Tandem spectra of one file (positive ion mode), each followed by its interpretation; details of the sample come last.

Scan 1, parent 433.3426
peak_mz:84.0807 RelativeIntensity:100 assignment:C5H10N+
peak_mz:91.0542 RelativeIntensity:7 assignment:C7H7+
peak_mz:107.0854 RelativeIntensity:7 assignment:C8H11+
peak_mz:119.0854 RelativeIntensity:24 assignment:C9H11+
peak_mz:120.0888 RelativeIntensity:10
peak_mz:130.0862 RelativeIntensity:12 assignment:C6H12NO2+
peak_mz:135.0804 RelativeIntensity:8 assignment:C9H11O+
peak_mz:147.1130 RelativeIntensity:6 assignment:C6H15N2O2+
peak_mz:165.0911 RelativeIntensity:8 assignment:C10H13O2+
peak_mz:433.3415 RelativeIntensity:22 assignment:C26H45N2O3+ precursor
What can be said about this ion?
Likely formula C26H44N2O3 ([M+H]+, ion C26H45N2O3+). Eluted at 414 s.

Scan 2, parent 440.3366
peak_mz:67.0542 RelativeIntensity:16 assignment:C5H7+
peak_mz:70.0651 RelativeIntensity:39
peak_mz:81.0698 RelativeIntensity:20 assignment:C6H9+
peak_mz:93.0698 RelativeIntensity:19 assignment:C7H9+
peak_mz:95.0855 RelativeIntensity:18 assignment:C7H11+
peak_mz:105.0697 RelativeIntensity:16 assignment:C8H9+
peak_mz:107.0854 RelativeIntensity:16 assignment:C8H11+
peak_mz:121.1013 RelativeIntensity:16 assignment:C9H13+
peak_mz:369.2781 RelativeIntensity:100 assignment:C25H37O2+ (loss of H9NO3)
peak_mz:387.2893 RelativeIntensity:55 assignment:C25H39O3+ (loss of 2 H2O + NH3)
Which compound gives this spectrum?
Composition C25H46NO5+; not identified further. Class: Steroids and steroid derivatives. Eluted at 411 s.

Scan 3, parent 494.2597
peak_mz:68.9970 RelativeIntensity:27 assignment:C3HO2+
peak_mz:69.0699 RelativeIntensity:22 assignment:C5H9+
peak_mz:71.0127 RelativeIntensity:27 assignment:C3H3O2+
peak_mz:81.0697 RelativeIntensity:25 assignment:C6H9+
peak_mz:89.0233 RelativeIntensity:100 assignment:C3H5O3+
peak_mz:95.0854 RelativeIntensity:19 assignment:C7H11+
peak_mz:135.0287 RelativeIntensity:34 assignment:C4H7O5+
peak_mz:237.1846 RelativeIntensity:50 assignment:C15H25O2+
peak_mz:297.2060 RelativeIntensity:73 assignment:C17H29O4+
peak_mz:413.2164 RelativeIntensity:69 assignment:C21H33O8+ (loss of CH7NO3)
Annotation?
Likely formula C22H36O11 ([M+NH4]+, ion C22H40NO11+). Class: Carboxylic acids and derivatives. Eluted at 413 s.

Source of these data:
Source: Mus musculus
Instrument: Q Exactive
Study: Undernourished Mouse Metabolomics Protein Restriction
